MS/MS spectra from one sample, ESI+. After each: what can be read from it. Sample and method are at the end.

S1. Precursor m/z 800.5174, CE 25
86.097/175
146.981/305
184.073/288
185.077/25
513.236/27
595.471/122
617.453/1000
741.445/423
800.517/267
Ion C44H76NNaO8P+, likely [M+Na]+ of C44H76NO8P; structure open. Class: Glycerophospholipids. Confidence 0.92. RT 7.1 min.
Fragment ions: 800.517 C44H76NNaO8P+ (precursor); 741.445 C41H67NaO8P+ loss of C3H9N; 146.981 C2H5NaO4P+; 86.097 C5H12N+

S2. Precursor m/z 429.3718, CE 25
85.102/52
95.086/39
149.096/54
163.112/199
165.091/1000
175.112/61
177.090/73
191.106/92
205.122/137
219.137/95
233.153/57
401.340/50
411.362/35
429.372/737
Ion formula C29H49O2+; adduct and structure open. Class: Prenol lipids. Confidence 0.98. RT 7.0 min.
Fragment ions: 429.372 C29H49O2+ (precursor); 233.153 C15H21O2+; 219.137 C14H19O2+; 191.106 C12H15O2+; 175.112 C12H15O+; 165.091 C10H13O2+; 163.112 C11H15O+; 149.096 C10H13O+; 85.102 C6H13+

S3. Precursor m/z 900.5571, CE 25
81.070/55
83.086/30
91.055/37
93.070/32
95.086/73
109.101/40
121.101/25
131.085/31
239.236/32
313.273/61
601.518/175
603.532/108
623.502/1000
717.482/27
Level 3: PI 38:6 | C47H79O13P | [M+NH4]+. RT 7.2 min.
Fragment ions: 601.518 C39H69O4+; 313.273 C19H37O3+; 95.086 C7H11+; 81.070 C6H9+

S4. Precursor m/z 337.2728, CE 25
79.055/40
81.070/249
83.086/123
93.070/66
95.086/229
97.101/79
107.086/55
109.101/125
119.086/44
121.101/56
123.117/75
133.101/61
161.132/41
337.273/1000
Ion formula C21H37O3+; adduct and structure open. Confidence 1.00. RT 5.9 min.
Fragment ions: 337.273 C21H37O3+ (precursor); 161.132 C12H17+; 133.101 C10H13+; 123.117 C9H15+; 121.101 C9H13+; 119.086 C9H11+; 109.101 C8H13+; 107.086 C8H11+; 97.101 C7H13+; 95.086 C7H11+; 93.070 C7H9+; 83.086 C6H11+; 81.070 C6H9+; 79.055 C6H7+

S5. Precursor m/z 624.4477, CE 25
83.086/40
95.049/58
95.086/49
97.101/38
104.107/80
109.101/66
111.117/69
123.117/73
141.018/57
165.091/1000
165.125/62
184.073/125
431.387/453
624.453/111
Ion C35H62NO8+, likely [M+NH4]+ of C35H58O8; structure open. Confidence 0.94. RT 5.9 min.
Possible structures for C35H58O8 [M+NH4]+ (probability): Cc1c(C)c2c(c(C)c1OC1OC(C(=O)O)C(O)C(O)C1O)CCC(C)(CCCC(C)CCCC(C)CCCC(C)C)O2 (in silico): 0.21; not listed: 0.79
Fragment ions: 624.453 C35H62NO8+ (precursor); 431.387 C29H51O2+; 184.073 C9H12O4+•; 165.091 C10H13O2+; 141.018 C6H5O4+; 123.117 C9H15+; 111.117 C8H15+; 109.101 C8H13+; 95.086 C7H11+; 95.049 C6H7O+

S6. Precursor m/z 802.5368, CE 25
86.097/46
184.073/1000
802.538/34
Level 3: PC 38:8 | C46H76NO8P | [M+H]+. RT 6.9 min.
Fragment ions: 802.538 C46H77NO8P+ (precursor); 184.073 C5H15NO4P+; 86.097 C5H12N+

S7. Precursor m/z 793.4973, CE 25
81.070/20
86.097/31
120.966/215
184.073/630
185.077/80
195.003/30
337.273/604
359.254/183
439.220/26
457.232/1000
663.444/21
Not annotated. RT 6.4 min.

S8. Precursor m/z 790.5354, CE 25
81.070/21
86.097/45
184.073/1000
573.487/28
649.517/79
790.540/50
Ion formula C45H77NO8P+; adduct and structure open. Class: Glycerophospholipids. Confidence 1.00. RT 7.0 min.
Fragment ions: 790.540 C45H77NO8P+ (precursor); 184.073 C5H15NO4P+; 86.097 C5H12N+

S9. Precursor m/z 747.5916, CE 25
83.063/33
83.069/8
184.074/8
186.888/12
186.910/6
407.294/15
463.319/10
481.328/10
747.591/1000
No annotation. RT 4.3 min.

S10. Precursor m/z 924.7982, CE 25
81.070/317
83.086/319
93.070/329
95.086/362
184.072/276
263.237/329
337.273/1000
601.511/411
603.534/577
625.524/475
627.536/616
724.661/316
Ion formula C59H106NO6+; adduct and structure open. Class: Glycerolipids. Confidence 0.96. RT 4.9 min.
Fragment ions: 724.661 C48H86NO3+; 627.536 C41H71O4+; 603.534 C39H71O4+; 337.273 C21H37O3+; 263.237 C18H31O+; 95.086 C7H11+; 93.070 C7H9+; 83.086 C6H11+; 81.070 C6H9+

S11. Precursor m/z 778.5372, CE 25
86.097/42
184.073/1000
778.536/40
Ion C44H77NO8P+, likely [M+H]+ of C44H76NO8P; structure open. Class: Glycerophospholipids. Confidence 0.97. RT 6.7 min.
Fragment ions: 778.536 C44H77NO8P+ (precursor); 184.073 C5H15NO4P+; 86.097 C5H12N+

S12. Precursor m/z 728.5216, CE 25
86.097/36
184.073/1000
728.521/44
[M+H]+ of PC 32:3, C40H74NO8P. Confidence 0.97. RT 6.9 min.
Fragment ions: 728.521 C40H75NO8P+ (precursor); 184.073 C5H15NO4P+

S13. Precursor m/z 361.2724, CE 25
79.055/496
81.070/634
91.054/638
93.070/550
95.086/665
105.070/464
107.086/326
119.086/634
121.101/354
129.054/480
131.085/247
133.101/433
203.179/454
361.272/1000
Ion formula C23H37O3+; adduct and structure open. Confidence 1.00. RT 5.8 min.
Fragment ions: 361.272 C23H37O3+ (precursor); 133.101 C10H13+; 131.085 C10H11+; 129.054 C6H9O3+; 121.101 C9H13+; 119.086 C9H11+; 107.086 C8H11+; 105.070 C8H9+; 95.086 C7H11+; 93.070 C7H9+; 91.054 C7H7+; 81.070 C6H9+; 79.055 C6H7+

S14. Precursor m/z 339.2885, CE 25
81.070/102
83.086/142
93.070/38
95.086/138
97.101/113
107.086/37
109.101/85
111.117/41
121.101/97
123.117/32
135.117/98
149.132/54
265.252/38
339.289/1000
Ion formula C21H39O3+; adduct and structure open. Class: Glycerolipids. Possibly formed in the source. Confidence 1.00. RT 6.9 min.
Fragment ions: 339.289 C21H39O3+ (precursor); 265.252 C18H33O+ loss of C3H6O2; 149.132 C11H17+; 135.117 C10H15+; 123.117 C9H15+; 121.101 C9H13+; 111.117 C8H15+; 109.101 C8H13+; 107.086 C8H11+; 97.101 C7H13+; 95.086 C7H11+; 93.070 C7H9+; 83.086 C6H11+; 81.070 C6H9+

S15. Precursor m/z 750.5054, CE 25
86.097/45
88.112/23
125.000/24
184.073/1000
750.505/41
Ion C42H73NO8P+, likely [M+H]+ of C42H72NO8P; structure open. Class: Glycerophospholipids. Confidence 0.94. RT 5.9 min.
Fragment ions: 750.505 C42H73NO8P+ (precursor); 184.073 C5H15NO4P+; 86.097 C5H12N+

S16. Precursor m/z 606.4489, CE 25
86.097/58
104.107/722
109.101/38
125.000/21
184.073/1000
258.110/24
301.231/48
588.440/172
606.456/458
Lipid: LPC 24:1 (C32H64NO7P, [M+H]+). RT 5.5 min.
Fragment ions: 606.456 C32H65NO7P+ (precursor); 588.440 C32H63NO6P+ loss of H2O; 184.073 C5H15NO4P+; 104.107 C5H14NO+; 86.097 C5H12N+

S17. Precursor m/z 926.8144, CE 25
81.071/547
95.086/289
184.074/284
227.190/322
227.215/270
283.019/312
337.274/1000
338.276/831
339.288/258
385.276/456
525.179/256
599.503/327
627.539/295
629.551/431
triacylglycerol; TG 56:5; C59H104O6; [M+NH4]+. Sum composition; the individual chains are not resolved. RT 5.6 min.
Fragment ions: 629.551 C41H73O4+; 599.503 C39H67O4+; 385.276 C25H37O3+; 339.288 C21H39O3+; 337.274 C21H37O3+; 95.086 C7H11+; 81.071 C6H9+

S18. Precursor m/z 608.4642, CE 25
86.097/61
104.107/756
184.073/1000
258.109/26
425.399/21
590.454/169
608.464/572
LPC 24:0, C32H66NO7P, [M+H]+; lysophosphatidylcholine by its class-specific fragments. RT 7.0 min.
Fragment ions: 608.464 C32H67NO7P+ (precursor); 590.454 C32H65NO6P+ loss of H2O; 184.073 C5H15NO4P+; 104.107 C5H14NO+; 86.097 C5H12N+

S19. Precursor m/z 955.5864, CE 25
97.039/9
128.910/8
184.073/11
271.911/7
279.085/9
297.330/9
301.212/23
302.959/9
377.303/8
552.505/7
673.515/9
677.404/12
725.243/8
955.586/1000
No annotation. RT 5.0 min.

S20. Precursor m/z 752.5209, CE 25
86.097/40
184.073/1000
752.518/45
[M+H]+ of PC 34:5, C42H74NO8P. Confidence 0.99. RT 6.6 min.
Fragment ions: 752.518 C42H75NO8P+ (precursor); 184.073 C5H15NO4P+

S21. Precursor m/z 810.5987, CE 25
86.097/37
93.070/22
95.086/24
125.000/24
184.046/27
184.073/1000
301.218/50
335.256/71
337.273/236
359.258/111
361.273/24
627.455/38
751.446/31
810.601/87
phosphatidylcholine; PC 38:4; C46H84NO8P; [M+H]+. RT 5.5 min.
Fragment ions: 810.601 C46H85NO8P+ (precursor); 359.258 C23H35O3+; 337.273 C21H37O3+; 301.218 C20H29O2+; 184.073 C5H15NO4P+

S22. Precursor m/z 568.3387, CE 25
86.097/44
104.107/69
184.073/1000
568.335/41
lysophosphatidylcholine; LPC 22:6; C30H50NO7P; [M+H]+. The chain is known only by its carbons and double bonds. RT 4.4 min.
Fragment ions: 568.335 C30H51NO7P+ (precursor); 184.073 C5H15NO4P+; 104.107 C5H14NO+; 86.097 C5H12N+

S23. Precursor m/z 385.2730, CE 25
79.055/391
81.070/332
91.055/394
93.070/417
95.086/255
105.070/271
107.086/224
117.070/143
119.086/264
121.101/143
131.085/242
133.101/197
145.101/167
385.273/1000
Ion formula C25H37O3+; adduct and structure open. Confidence 1.00. RT 5.6 min.
Fragment ions: 385.273 C25H37O3+ (precursor); 145.101 C11H13+; 133.101 C10H13+; 131.085 C10H11+; 121.101 C9H13+; 119.086 C9H11+; 117.070 C9H9+; 107.086 C8H11+; 105.070 C8H9+; 95.086 C7H11+; 93.070 C7H9+; 91.055 C7H7+; 81.070 C6H9+; 79.055 C6H7+

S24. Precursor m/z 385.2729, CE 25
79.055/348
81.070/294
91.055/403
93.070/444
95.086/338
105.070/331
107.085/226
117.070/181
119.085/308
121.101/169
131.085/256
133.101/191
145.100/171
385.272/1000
No annotation. RT 6.9 min.

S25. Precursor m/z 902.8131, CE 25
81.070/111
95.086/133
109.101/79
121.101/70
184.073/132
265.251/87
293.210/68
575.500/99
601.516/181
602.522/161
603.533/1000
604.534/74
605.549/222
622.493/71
triacylglycerol; TG 54:3; C57H104O6; [M+NH4]+. Sum composition; the individual chains are not resolved. RT 4.3 min.
Fragment ions: 605.549 C39H73O4+; 293.210 C18H29O3+; 121.101 C9H13+; 109.101 C8H13+; 95.086 C7H11+; 81.070 C6H9+

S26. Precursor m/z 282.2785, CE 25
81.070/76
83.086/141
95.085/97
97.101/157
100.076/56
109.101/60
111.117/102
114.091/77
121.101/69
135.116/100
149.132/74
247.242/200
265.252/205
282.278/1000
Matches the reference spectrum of FA 18:1 amide: C18H35NO, ion [M+H]+. (fatty acid amide). RT 4.8 min.
Fragment ions: 282.278 C18H36NO+ (precursor); 265.252 C18H33O+ loss of NH3; 247.242 C18H31+ loss of H2O + NH3; 149.132 C11H17+; 135.116 C10H15+; 121.101 C9H13+; 114.091 C6H12NO+; 111.117 C8H15+; 109.101 C8H13+; 100.076 C5H10NO+; 97.101 C7H13+; 95.085 C7H11+; 83.086 C6H11+; 81.070 C6H9+

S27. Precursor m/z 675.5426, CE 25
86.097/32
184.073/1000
Ion C37H76N2O6P+, likely [M+H]+ of C37H75N2O6P; structure open. Confidence 0.96. RT 7.2 min.
Fragment ions: 184.073 C5H15NO4P+

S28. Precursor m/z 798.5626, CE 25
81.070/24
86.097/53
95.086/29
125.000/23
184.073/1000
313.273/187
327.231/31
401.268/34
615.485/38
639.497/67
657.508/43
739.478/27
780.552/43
[M+H]+ of PC 36:4;O, C44H80NO9P. Confidence 0.92. RT 5.9 min.
Fragment ions: 780.552 C44H79NO8P+ loss of H2O; 313.273 C19H37O3+; 184.073 C5H15NO4P+; 86.097 C5H12N+

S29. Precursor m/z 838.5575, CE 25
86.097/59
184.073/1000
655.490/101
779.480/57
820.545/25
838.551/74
Ion formula C46H81NO10P+; adduct and structure open. Class: Glycerophospholipids. Confidence 0.97. RT 4.3 min.
Fragment ions: 838.551 C46H81NO10P+ (precursor); 184.073 C5H15NO4P+; 86.097 C5H12N+

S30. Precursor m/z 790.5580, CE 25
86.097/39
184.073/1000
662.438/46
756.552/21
Ion C42H81NO10P+, likely [M+H]+ of C42H80NO10P; structure open. Class: Glycerophospholipids. Confidence 0.93. RT 5.8 min.
Fragment ions: 662.438 C34H65NO9P+; 184.073 C5H15NO4P+

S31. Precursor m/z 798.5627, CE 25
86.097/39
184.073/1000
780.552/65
[M+H]+ of PC 36:4;O, C44H80NO9P. Confidence 0.98. RT 6.4 min.
Fragment ions: 780.552 C44H79NO8P+ loss of H2O; 184.073 C5H15NO4P+

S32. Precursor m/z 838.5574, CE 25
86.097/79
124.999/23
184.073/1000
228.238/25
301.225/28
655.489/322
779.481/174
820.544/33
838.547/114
Ion formula C46H81NO10P+; adduct and structure open. Class: Glycerophospholipids. Confidence 0.97. RT 4.7 min.
Fragment ions: 184.073 C5H15NO4P+; 86.097 C5H12N+

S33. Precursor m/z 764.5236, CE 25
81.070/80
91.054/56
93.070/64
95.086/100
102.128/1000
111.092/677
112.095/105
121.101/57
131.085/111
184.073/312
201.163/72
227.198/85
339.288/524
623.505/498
Ion formula C43H75NO8P+; adduct and structure open. Class: Glycerophospholipids. Confidence 0.99. RT 6.8 min.
Fragment ions: 623.505 C41H67O4+; 184.073 C5H15NO4P+; 131.085 C10H11+; 121.101 C9H13+; 102.128 C6H16N+; 95.086 C7H11+; 93.070 C7H9+; 91.054 C7H7+; 81.070 C6H9+

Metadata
Sample origin: Mus musculus
Instrument: Thermo Q Exactive Plus Orbitrap
Sample: treatment: 24 h fasting then N-acetylcysteine; genotype: wild type; time: 3 h NAC; material: liver; method: positive mode, reversed phase C18; chromatography: Reversed phase; ACQUITY UPLC CSH C18 (100 x 2.1mm,1.7um)
Data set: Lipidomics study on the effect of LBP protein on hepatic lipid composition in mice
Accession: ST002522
